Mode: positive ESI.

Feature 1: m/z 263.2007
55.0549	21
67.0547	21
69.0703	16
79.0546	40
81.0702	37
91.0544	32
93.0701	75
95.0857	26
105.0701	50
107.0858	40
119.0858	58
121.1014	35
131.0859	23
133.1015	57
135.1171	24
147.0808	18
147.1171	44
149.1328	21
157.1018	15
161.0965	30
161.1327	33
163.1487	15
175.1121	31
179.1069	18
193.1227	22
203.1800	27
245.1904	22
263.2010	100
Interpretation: Composition C17H27O2+; not identified further. RT 345 s.
Assigned peaks: m/z 263.2010 C17H27O2+ (precursor); m/z 245.1904 C17H25O+ loss of H2O; m/z 203.1800 C15H23+ loss of C2H4O2; m/z 193.1227 C12H17O2+ loss of C5H10; m/z 179.1069 C11H15O2+ loss of C6H12; m/z 175.1121 C12H15O+ loss of C5H12O; m/z 163.1487 C12H19+; m/z 161.1327 C12H17+; m/z 161.0965 C11H13O+; m/z 149.1328 C11H17+; m/z 147.1171 C11H15+; m/z 147.0808 C10H11O+; m/z 135.1171 C10H15+; m/z 133.1015 C10H13+; m/z 131.0859 C10H11+; m/z 121.1014 C9H13+; m/z 119.0858 C9H11+; m/z 107.0858 C8H11+; m/z 105.0701 C8H9+; m/z 95.0857 C7H11+; m/z 93.0701 C7H9+; m/z 91.0544 C7H7+; m/z 81.0702 C6H9+; m/z 79.0546 C6H7+; m/z 69.0703 C5H9+; m/z 67.0547 C5H7+; m/z 55.0549 C4H7+

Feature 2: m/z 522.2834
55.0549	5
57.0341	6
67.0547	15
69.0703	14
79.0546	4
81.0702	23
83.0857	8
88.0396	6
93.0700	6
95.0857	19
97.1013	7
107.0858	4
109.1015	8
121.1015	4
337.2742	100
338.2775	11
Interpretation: Composition C24H45NO9P+; not identified further. RT 351 s.
Assigned peaks: m/z 337.2742 C21H37O3+; m/z 121.1015 C9H13+; m/z 109.1015 C8H13+; m/z 107.0858 C8H11+; m/z 97.1013 C7H13+; m/z 95.0857 C7H11+; m/z 93.0700 C7H9+; m/z 88.0396 C3H6NO2+; m/z 83.0857 C6H11+; m/z 81.0702 C6H9+; m/z 79.0546 C6H7+; m/z 69.0703 C5H9+; m/z 67.0547 C5H7+; m/z 57.0341 C3H5O+; m/z 55.0549 C4H7+

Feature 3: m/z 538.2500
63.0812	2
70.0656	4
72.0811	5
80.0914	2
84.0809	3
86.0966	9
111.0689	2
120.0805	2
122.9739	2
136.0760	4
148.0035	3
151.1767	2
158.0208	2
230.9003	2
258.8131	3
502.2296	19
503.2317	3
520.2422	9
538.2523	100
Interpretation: Level 4: C23H39NO13 | [M+H]+. RT 282 s.
Assigned peaks: m/z 538.2523 C23H40NO13+ (precursor); m/z 520.2422 C23H38NO12+ loss of H2O; m/z 502.2296 C23H36NO11+ loss of 2 H2O; m/z 158.0208 C6H6O5+•; m/z 136.0760 C8H10NO+; m/z 120.0805 C8H10N+; m/z 86.0966 C5H12N+; m/z 84.0809 C5H10N+; m/z 72.0811 C4H10N+; m/z 70.0656 C4H8N+

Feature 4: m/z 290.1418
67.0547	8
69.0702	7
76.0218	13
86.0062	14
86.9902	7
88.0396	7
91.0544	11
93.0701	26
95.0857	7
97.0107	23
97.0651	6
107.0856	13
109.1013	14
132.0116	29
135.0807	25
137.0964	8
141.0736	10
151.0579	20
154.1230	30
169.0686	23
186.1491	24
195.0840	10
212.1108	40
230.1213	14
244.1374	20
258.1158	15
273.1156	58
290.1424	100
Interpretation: Ion C13H24NO4S+, likely [M+H]+ of C13H23NO4S; structure open. Class: Carboxylic acids and derivatives. RT 204 s.
Assigned peaks: m/z 290.1424 C13H24NO4S+ (precursor); m/z 273.1156 C13H21O4S+ loss of NH3; m/z 258.1158 C12H20NO3S+ loss of CH4O; m/z 244.1374 C12H22NO2S+ loss of CH2O2; m/z 230.1213 C11H20NO2S+ loss of C2H4O2; m/z 212.1108 C11H18NOS+ loss of C2H6O3; m/z 195.0840 C11H15OS+ loss of C2H9NO3; m/z 186.1491 C10H20NO2+; m/z 169.0686 C9H13OS+; m/z 154.1230 C9H16NO+; m/z 151.0579 C9H11S+; m/z 141.0736 C8H13S+; m/z 137.0964 C9H13O+; m/z 135.0807 C9H11O+; m/z 132.0116 C4H6NO2S+; m/z 109.1013 C8H13+; m/z 107.0856 C8H11+; m/z 97.0651 C6H9O+; m/z 97.0107 C5H5S+; m/z 95.0857 C7H11+; m/z 93.0701 C7H9+; m/z 91.0544 C7H7+; m/z 88.0396 C3H6NO2+; m/z 86.9902 C3H3OS+; m/z 86.0062 C3H4NS+; m/z 76.0218 C2H6NS+; m/z 69.0702 C5H9+; m/z 67.0547 C5H7+
Chance of each structure for C13H23NO4S [M+H]+: 0.19 COC(=O)CCCCCCCC1NC(C(=O)O)CS1 (in silico); 0.81 other

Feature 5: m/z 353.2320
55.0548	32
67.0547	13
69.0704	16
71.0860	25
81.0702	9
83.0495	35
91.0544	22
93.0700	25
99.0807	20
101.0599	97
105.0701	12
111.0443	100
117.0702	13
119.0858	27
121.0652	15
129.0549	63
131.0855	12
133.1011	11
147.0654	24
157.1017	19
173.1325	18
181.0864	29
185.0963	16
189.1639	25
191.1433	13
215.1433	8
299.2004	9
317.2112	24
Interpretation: Composition C20H33O5+; not identified further. RT 231 s.
Assigned peaks: m/z 317.2112 C20H29O3+ loss of 2 H2O; m/z 299.2004 C20H27O2+ loss of 3 H2O; m/z 191.1433 C13H19O+; m/z 189.1639 C14H21+; m/z 185.0963 C13H13O+; m/z 181.0864 C10H13O3+; m/z 173.1325 C13H17+; m/z 157.1017 C12H13+; m/z 147.0654 C6H11O4+; m/z 133.1011 C10H13+; m/z 131.0855 C10H11+; m/z 129.0549 C6H9O3+; m/z 121.0652 C8H9O+; m/z 119.0858 C9H11+; m/z 117.0702 C9H9+; m/z 111.0443 C6H7O2+; m/z 105.0701 C8H9+; m/z 101.0599 C5H9O2+; m/z 99.0807 C6H11O+; m/z 93.0700 C7H9+; m/z 91.0544 C7H7+; m/z 83.0495 C5H7O+; m/z 81.0702 C6H9+; m/z 71.0860 C5H11+; m/z 69.0704 C5H9+; m/z 67.0547 C5H7+; m/z 55.0548 C4H7+

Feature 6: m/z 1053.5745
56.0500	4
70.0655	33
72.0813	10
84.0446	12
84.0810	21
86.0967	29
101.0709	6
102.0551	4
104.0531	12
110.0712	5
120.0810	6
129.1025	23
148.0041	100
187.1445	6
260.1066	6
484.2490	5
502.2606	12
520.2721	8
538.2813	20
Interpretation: Composition C52H90N2NaO14S2+; not identified further. RT 224 s.
Assigned peaks: m/z 260.1066 C18H14NO+; m/z 187.1445 C9H19N2O2+; m/z 129.1025 C6H13N2O+; m/z 120.0810 C8H10N+; m/z 104.0531 C4H10NS+; m/z 102.0551 C4H8NO2+; m/z 101.0709 C4H9N2O+; m/z 86.0967 C5H12N+; m/z 84.0810 C5H10N+; m/z 84.0446 C4H6NO+; m/z 72.0813 C4H10N+; m/z 70.0655 C4H8N+; m/z 56.0500 C3H6N+
Chance of each structure for C26H45NO7S [2M+Na]+: 0.13 taurohyocholic acid, CC(CCC(=O)NCCS(=O)(=O)O)C1CCC2C3C(O)C(O)C4CC(O)CCC4(C)C3CCC12C; 0.07 Taurocholic acid, CC(CCC(=O)NCCS(=O)(=O)O)C1CCC2C3C(O)CC4CC(O)CCC4(C)C3CC(O)C12C; 0.80 other

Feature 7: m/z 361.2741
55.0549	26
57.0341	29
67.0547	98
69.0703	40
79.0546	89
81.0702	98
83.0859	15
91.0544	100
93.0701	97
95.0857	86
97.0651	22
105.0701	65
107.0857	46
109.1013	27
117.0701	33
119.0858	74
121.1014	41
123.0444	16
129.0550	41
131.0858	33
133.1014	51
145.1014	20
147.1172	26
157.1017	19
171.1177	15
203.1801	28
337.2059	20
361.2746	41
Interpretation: Composition C23H37O3+; not identified further. RT 354 s.
Assigned peaks: m/z 361.2746 C23H37O3+ (precursor); m/z 203.1801 C15H23+; m/z 171.1177 C13H15+; m/z 157.1017 C12H13+; m/z 147.1172 C11H15+; m/z 145.1014 C11H13+; m/z 133.1014 C10H13+; m/z 131.0858 C10H11+; m/z 129.0550 C6H9O3+; m/z 123.0444 C7H7O2+; m/z 121.1014 C9H13+; m/z 119.0858 C9H11+; m/z 117.0701 C9H9+; m/z 109.1013 C8H13+; m/z 107.0857 C8H11+; m/z 105.0701 C8H9+; m/z 97.0651 C6H9O+; m/z 95.0857 C7H11+; m/z 93.0701 C7H9+; m/z 91.0544 C7H7+; m/z 83.0859 C6H11+; m/z 81.0702 C6H9+; m/z 79.0546 C6H7+; m/z 69.0703 C5H9+; m/z 67.0547 C5H7+; m/z 57.0341 C3H5O+; m/z 55.0549 C4H7+

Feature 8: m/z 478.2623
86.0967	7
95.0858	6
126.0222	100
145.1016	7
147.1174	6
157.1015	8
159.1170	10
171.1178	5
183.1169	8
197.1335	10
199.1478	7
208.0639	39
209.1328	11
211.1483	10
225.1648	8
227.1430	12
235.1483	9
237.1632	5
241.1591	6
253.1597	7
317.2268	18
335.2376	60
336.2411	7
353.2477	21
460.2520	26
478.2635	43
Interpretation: Composition C26H40NO5S+; not identified further. Class: Steroids and steroid derivatives. RT 243 s.
Assigned peaks: m/z 478.2635 C26H40NO5S+ (precursor); m/z 460.2520 C26H38NO4S+ loss of H2O; m/z 353.2477 C24H33O2+; m/z 335.2376 C24H31O+; m/z 317.2268 C24H29+; m/z 253.1597 C18H21O+; m/z 241.1591 C17H21O+; m/z 235.1483 C18H19+; m/z 227.1430 C16H19O+; m/z 225.1648 C17H21+; m/z 211.1483 C16H19+; m/z 209.1328 C16H17+; m/z 208.0639 C7H14NO4S+; m/z 199.1478 C15H19+; m/z 197.1335 C15H17+; m/z 183.1169 C14H15+; m/z 171.1178 C13H15+; m/z 159.1170 C12H15+; m/z 157.1015 C12H13+; m/z 147.1174 C11H15+; m/z 145.1016 C11H13+; m/z 126.0222 C2H8NO3S+; m/z 95.0858 C7H11+; m/z 86.0967 C5H12N+

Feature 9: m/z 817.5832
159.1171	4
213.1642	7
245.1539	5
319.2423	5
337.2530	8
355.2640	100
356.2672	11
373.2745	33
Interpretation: Composition C48H81O10+; not identified further. Class: Steroids and steroid derivatives. RT 295 s.
Assigned peaks: m/z 373.2745 C24H37O3+; m/z 355.2640 C24H35O2+; m/z 337.2530 C24H33O+; m/z 319.2423 C24H31+; m/z 245.1539 C16H21O2+; m/z 213.1642 C16H21+; m/z 159.1171 C12H15+
Chance of each structure for C24H40O5 [2M+H]+: 0.30 Muricholic acid, CC(CCC(=O)O)C1CCC2C3C(O)C(O)C4CC(O)CCC4(C)C3CCC12C; 0.70 other

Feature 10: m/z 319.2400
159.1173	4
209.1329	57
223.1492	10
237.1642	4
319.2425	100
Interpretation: Unassigned. RT 298 s.

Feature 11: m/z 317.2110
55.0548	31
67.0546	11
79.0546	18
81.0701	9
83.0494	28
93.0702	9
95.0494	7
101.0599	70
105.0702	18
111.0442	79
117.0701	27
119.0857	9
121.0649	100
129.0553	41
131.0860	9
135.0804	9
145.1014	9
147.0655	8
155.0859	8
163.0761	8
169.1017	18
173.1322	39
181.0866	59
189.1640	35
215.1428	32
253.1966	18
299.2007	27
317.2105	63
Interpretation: Composition C20H29O3+; not identified further. RT 232 s.
Assigned peaks: m/z 317.2105 C20H29O3+ (precursor); m/z 299.2007 C20H27O2+ loss of H2O; m/z 253.1966 C19H25+ loss of CH2O2 + H2O; m/z 215.1428 C15H19O+; m/z 189.1640 C14H21+; m/z 181.0866 C10H13O3+; m/z 173.1322 C13H17+; m/z 169.1017 C13H13+; m/z 163.0761 C10H11O2+; m/z 155.0859 C12H11+; m/z 145.1014 C11H13+; m/z 135.0804 C9H11O+; m/z 131.0860 C10H11+; m/z 129.0553 C6H9O3+; m/z 121.0649 C8H9O+; m/z 119.0857 C9H11+; m/z 117.0701 C9H9+; m/z 111.0442 C6H7O2+; m/z 105.0702 C8H9+; m/z 101.0599 C5H9O2+; m/z 95.0494 C6H7O+; m/z 93.0702 C7H9+; m/z 83.0494 C5H7O+; m/z 81.0701 C6H9+; m/z 79.0546 C6H7+; m/z 67.0546 C5H7+; m/z 55.0548 C4H7+

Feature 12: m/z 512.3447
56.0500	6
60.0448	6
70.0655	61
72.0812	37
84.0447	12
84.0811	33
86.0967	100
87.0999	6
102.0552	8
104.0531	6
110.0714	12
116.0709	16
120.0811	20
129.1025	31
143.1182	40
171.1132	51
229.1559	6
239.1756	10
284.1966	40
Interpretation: Ion C25H46N5O6+, likely [M+H]+ of C25H45N5O6; structure open. RT 193 s.
Assigned peaks: m/z 284.1966 C14H26N3O3+; m/z 239.1756 C13H23N2O2+; m/z 229.1559 C11H21N2O3+; m/z 171.1132 C8H15N2O2+; m/z 143.1182 C7H15N2O+; m/z 129.1025 C6H13N2O+; m/z 120.0811 C8H10N+; m/z 116.0709 C5H10NO2+; m/z 110.0714 C5H8N3+; m/z 102.0552 C4H8NO2+; m/z 86.0967 C5H12N+; m/z 84.0811 C5H10N+; m/z 84.0447 C4H6NO+; m/z 72.0812 C4H10N+; m/z 70.0655 C4H8N+; m/z 60.0448 C2H6NO+; m/z 56.0500 C3H6N+

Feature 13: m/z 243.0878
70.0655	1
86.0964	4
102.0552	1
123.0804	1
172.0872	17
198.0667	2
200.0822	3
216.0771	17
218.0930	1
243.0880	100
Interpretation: Best structure, with high confidence: lumichrome, Cc1cc2nc3[nH]c(=O)[nH]c(=O)c3nc2cc1C (C12H10N4O2, [M+H]+). Class: Pteridines and derivatives. RT 191 s.
Assigned peaks: m/z 243.0880 C12H11N4O2+ (precursor); m/z 216.0771 C11H10N3O2+ loss of HCN; m/z 200.0822 C11H10N3O+ loss of HNCO; m/z 198.0667 C11H8N3O+ loss of CH3NO; m/z 172.0872 C10H10N3+ loss of C2HNO2
Chance of each structure for C12H10N4O2 [M+H]+: 0.93 lumichrome, Cc1cc2nc3[nH]c(=O)[nH]c(=O)c3nc2cc1C; 0.07 other

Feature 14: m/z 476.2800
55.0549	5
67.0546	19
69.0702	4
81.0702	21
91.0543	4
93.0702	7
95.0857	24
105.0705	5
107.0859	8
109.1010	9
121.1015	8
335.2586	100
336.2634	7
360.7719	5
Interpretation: [M+H]+ of LPE 18:3, C23H42NO7P (rule-based lipid annotation). RT 336 s.
Assigned peaks: m/z 335.2586 C21H35O3+; m/z 121.1015 C9H13+; m/z 109.1010 C8H13+; m/z 107.0859 C8H11+; m/z 105.0705 C8H9+; m/z 95.0857 C7H11+; m/z 93.0702 C7H9+; m/z 91.0543 C7H7+; m/z 81.0702 C6H9+; m/z 69.0702 C5H9+; m/z 67.0546 C5H7+; m/z 55.0549 C4H7+

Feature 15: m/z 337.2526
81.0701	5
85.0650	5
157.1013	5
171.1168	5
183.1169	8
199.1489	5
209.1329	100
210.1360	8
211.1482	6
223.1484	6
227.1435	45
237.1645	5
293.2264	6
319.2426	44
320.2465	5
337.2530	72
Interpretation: Tentative composition C24H33O+. RT 252 s.
Assigned peaks: m/z 337.2530 C24H33O+ (precursor); m/z 319.2426 C24H31+ loss of H2O; m/z 293.2264 C22H29+ loss of C2H4O; m/z 237.1645 C18H21+; m/z 227.1435 C16H19O+; m/z 223.1484 C17H19+; m/z 211.1482 C16H19+; m/z 209.1329 C16H17+; m/z 199.1489 C15H19+; m/z 183.1169 C14H15+; m/z 171.1168 C13H15+; m/z 157.1013 C12H13+; m/z 85.0650 C5H9O+; m/z 81.0701 C6H9+

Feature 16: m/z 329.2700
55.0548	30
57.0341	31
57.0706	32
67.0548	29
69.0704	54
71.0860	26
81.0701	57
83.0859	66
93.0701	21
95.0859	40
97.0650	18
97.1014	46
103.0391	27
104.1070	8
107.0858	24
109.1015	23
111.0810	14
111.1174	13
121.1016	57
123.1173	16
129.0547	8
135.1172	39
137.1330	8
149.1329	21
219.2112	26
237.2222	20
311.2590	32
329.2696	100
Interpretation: Lipid MG 16:1 (C19H36O4, [M+H]+); chains and positions are not fixed. RT 353 s.
Assigned peaks: m/z 329.2696 C19H37O4+ (precursor); m/z 311.2590 C19H35O3+ loss of H2O; m/z 237.2222 C16H29O+ loss of C3H8O3; m/z 219.2112 C16H27+; m/z 149.1329 C11H17+; m/z 137.1330 C10H17+; m/z 135.1172 C10H15+; m/z 129.0547 C6H9O3+; m/z 123.1173 C9H15+; m/z 121.1016 C9H13+; m/z 111.1174 C8H15+; m/z 111.0810 C7H11O+; m/z 109.1015 C8H13+; m/z 107.0858 C8H11+; m/z 103.0391 C4H7O3+; m/z 97.1014 C7H13+; m/z 97.0650 C6H9O+; m/z 95.0859 C7H11+; m/z 93.0701 C7H9+; m/z 83.0859 C6H11+; m/z 81.0701 C6H9+; m/z 71.0860 C5H11+; m/z 69.0704 C5H9+; m/z 67.0548 C5H7+; m/z 57.0706 C4H9+; m/z 57.0341 C3H5O+; m/z 55.0548 C4H7+

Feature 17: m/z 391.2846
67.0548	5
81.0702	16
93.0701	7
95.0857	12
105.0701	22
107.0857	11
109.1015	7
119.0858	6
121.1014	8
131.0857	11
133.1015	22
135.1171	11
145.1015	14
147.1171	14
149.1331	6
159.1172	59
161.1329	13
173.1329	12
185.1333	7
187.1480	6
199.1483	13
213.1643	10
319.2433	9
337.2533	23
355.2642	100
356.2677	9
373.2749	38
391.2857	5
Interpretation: Ion C24H39O4+, likely [M+H]+ of C24H38O4; structure open. Class: Steroids and steroid derivatives. RT 279 s.
Assigned peaks: m/z 391.2857 C24H39O4+ (precursor); m/z 373.2749 C24H37O3+ loss of H2O; m/z 355.2642 C24H35O2+ loss of 2 H2O; m/z 337.2533 C24H33O+ loss of 3 H2O; m/z 319.2433 C24H31+ loss of H8O4; m/z 213.1643 C16H21+; m/z 199.1483 C15H19+; m/z 187.1480 C14H19+; m/z 185.1333 C14H17+; m/z 173.1329 C13H17+; m/z 161.1329 C12H17+; m/z 159.1172 C12H15+; m/z 149.1331 C11H17+; m/z 147.1171 C11H15+; m/z 145.1015 C11H13+; m/z 135.1171 C10H15+; m/z 133.1015 C10H13+; m/z 131.0857 C10H11+; m/z 121.1014 C9H13+; m/z 119.0858 C9H11+; m/z 109.1015 C8H13+; m/z 107.0857 C8H11+; m/z 105.0701 C8H9+; m/z 95.0857 C7H11+; m/z 93.0701 C7H9+; m/z 81.0702 C6H9+; m/z 67.0548 C5H7+
Chance of each structure for C24H38O4 [M+H]+: 0.09 CC(CCC(=O)O)C1CCC2C3CC(=O)C4CC(O)CCC4(C)C3CCC12C; 0.05 3beta,7beta-Dihydroxychol-5-en-24-oic Acid, CC(CCC(=O)O)C1CCC2C3C(O)C=C4CC(O)CCC4(C)C3CCC12C; 0.86 other

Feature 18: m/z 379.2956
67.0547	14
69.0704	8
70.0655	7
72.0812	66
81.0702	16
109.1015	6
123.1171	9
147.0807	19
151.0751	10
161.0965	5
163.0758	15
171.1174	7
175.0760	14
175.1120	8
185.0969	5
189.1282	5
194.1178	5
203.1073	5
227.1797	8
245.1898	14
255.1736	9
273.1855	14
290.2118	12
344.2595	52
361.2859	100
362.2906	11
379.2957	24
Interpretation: Ion C22H39N2O3+, likely [M+H]+ of C22H38N2O3; structure open. RT 271 s.
Assigned peaks: m/z 379.2957 C22H39N2O3+ (precursor); m/z 361.2859 C22H37N2O2+ loss of H2O; m/z 344.2595 C22H34NO2+ loss of H2O + NH3; m/z 290.2118 C18H28NO2+ loss of C4H11NO; m/z 245.1898 C17H25O+; m/z 203.1073 C13H15O2+; m/z 194.1178 C11H16NO2+; m/z 189.1282 C13H17O+; m/z 185.0969 C13H13O+; m/z 175.1120 C12H15O+; m/z 175.0760 C11H11O2+; m/z 171.1174 C13H15+; m/z 163.0758 C10H11O2+; m/z 161.0965 C11H13O+; m/z 151.0751 C9H11O2+; m/z 147.0807 C10H11O+; m/z 123.1171 C9H15+; m/z 109.1015 C8H13+; m/z 81.0702 C6H9+; m/z 72.0812 C4H10N+; m/z 70.0655 C4H8N+; m/z 69.0704 C5H9+; m/z 67.0547 C5H7+

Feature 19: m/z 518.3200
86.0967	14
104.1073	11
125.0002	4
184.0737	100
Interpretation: Composition C24H50NNaO7P+; not identified further. Class: Glycerophospholipids. This ion alone may not settle the call. RT 337 s.
Assigned peaks: m/z 104.1073 C5H14NO+; m/z 86.0967 C5H12N+

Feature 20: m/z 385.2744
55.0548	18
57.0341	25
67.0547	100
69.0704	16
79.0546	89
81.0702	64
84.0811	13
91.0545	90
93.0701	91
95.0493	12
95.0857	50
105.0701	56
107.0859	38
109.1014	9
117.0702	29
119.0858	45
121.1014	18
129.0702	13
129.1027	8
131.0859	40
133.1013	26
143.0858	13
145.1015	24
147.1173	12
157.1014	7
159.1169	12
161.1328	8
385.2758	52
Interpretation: Formula only (level 4): ion C25H37O3+; adduct uncertain. RT 355 s.
Assigned peaks: m/z 385.2758 C25H37O3+ (precursor); m/z 161.1328 C12H17+; m/z 159.1169 C12H15+; m/z 157.1014 C12H13+; m/z 147.1173 C11H15+; m/z 145.1015 C11H13+; m/z 143.0858 C11H11+; m/z 133.1013 C10H13+; m/z 131.0859 C10H11+; m/z 129.0702 C10H9+; m/z 121.1014 C9H13+; m/z 119.0858 C9H11+; m/z 117.0702 C9H9+; m/z 109.1014 C8H13+; m/z 107.0859 C8H11+; m/z 105.0701 C8H9+; m/z 95.0857 C7H11+; m/z 95.0493 C6H7O+; m/z 93.0701 C7H9+; m/z 91.0545 C7H7+; m/z 81.0702 C6H9+; m/z 79.0546 C6H7+; m/z 69.0704 C5H9+; m/z 67.0547 C5H7+; m/z 57.0341 C3H5O+; m/z 55.0548 C4H7+

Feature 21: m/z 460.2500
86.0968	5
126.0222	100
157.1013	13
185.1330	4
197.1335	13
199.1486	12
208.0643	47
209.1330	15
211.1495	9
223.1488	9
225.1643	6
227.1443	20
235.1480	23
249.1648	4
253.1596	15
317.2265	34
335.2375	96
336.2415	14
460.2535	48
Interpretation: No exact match. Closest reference: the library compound, CC(CCC(=O)NCCS(=O)(=O)O)C1CCC2C3C(O)CC4CC(=O)CCC4(C)C3CC(O)C12C ([M+H-2H2O]+ 478.2622), shifted by -18.0106 (-H2O). (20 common, 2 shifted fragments) That gives C26H38NO4S+. The scaffold is a hypothesis. RT 243 s.
Assigned peaks: m/z 460.2535 C26H38NO4S+ (precursor); m/z 335.2375 C24H31O+; m/z 317.2265 C24H29+; m/z 253.1596 C18H21O+; m/z 249.1648 C19H21+; m/z 235.1480 C18H19+; m/z 227.1443 C16H19O+; m/z 225.1643 C17H21+; m/z 223.1488 C17H19+; m/z 211.1495 C16H19+; m/z 209.1330 C16H17+; m/z 208.0643 C7H14NO4S+; m/z 199.1486 C15H19+; m/z 197.1335 C15H17+; m/z 185.1330 C14H17+; m/z 157.1013 C12H13+; m/z 126.0222 C2H8NO3S+

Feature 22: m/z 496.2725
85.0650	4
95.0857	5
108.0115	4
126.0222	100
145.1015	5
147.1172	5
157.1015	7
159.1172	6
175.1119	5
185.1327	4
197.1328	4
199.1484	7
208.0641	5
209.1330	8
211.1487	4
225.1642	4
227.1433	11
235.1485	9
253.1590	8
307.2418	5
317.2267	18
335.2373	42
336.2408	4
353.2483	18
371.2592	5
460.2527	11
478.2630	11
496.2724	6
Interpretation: Ion C26H42NO6S+, likely [M+H]+ of C26H41NO6S; structure open. Class: Steroids and steroid derivatives. RT 230 s.
Assigned peaks: m/z 496.2724 C26H42NO6S+ (precursor); m/z 478.2630 C26H40NO5S+ loss of H2O; m/z 460.2527 C26H38NO4S+ loss of 2 H2O; m/z 371.2592 C24H35O3+; m/z 353.2483 C24H33O2+; m/z 335.2373 C24H31O+; m/z 317.2267 C24H29+; m/z 307.2418 C23H31+; m/z 253.1590 C18H21O+; m/z 235.1485 C18H19+; m/z 227.1433 C16H19O+; m/z 225.1642 C17H21+; m/z 211.1487 C16H19+; m/z 209.1330 C16H17+; m/z 208.0641 C7H14NO4S+; m/z 199.1484 C15H19+; m/z 197.1328 C15H17+; m/z 185.1327 C14H17+; m/z 175.1119 C12H15O+; m/z 159.1172 C12H15+; m/z 157.1015 C12H13+; m/z 147.1172 C11H15+; m/z 145.1015 C11H13+; m/z 126.0222 C2H8NO3S+; m/z 108.0115 C2H6NO2S+; m/z 95.0857 C7H11+; m/z 85.0650 C5H9O+

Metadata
Sample origin: Mus musculus
Mass spectrometer: Q Exactive
Preparation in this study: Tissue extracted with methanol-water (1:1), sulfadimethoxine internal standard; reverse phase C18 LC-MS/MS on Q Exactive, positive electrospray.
Material: jejunum
Method: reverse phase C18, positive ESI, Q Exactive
Extract: methanol-water (1:1)
Dataset: ABX 3D Mouse Plates 1-16
Keywords: 3DMouse
